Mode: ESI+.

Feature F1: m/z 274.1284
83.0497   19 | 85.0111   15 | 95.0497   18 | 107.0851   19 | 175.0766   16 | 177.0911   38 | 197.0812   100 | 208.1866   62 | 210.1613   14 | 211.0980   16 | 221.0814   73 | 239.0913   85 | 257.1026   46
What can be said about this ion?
Ion formula C12H20NO6+; adduct and structure open. (p = 1.00). Retention 9.5 min. Collision energy 30.
Annotated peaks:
- 83.0497 = C5H7O+
- 95.0497 = C6H7O+
- 107.0851 = C8H11+
- 177.0911 = C11H13O2+ loss of CH7NO4
- 197.0812 = C10H13O4+ loss of C2H7NO2
- 221.0814 = C12H13O4+ loss of 2 H2O + NH3
- 239.0913 = C12H15O5+ loss of H2O + NH3
- 257.1026 = C12H17O6+ loss of NH3

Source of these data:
Acquired on: Thermo Q Exactive Orbitrap
Study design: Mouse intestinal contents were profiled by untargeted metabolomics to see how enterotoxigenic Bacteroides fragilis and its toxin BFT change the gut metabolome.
Run type: pooled QC
Sample: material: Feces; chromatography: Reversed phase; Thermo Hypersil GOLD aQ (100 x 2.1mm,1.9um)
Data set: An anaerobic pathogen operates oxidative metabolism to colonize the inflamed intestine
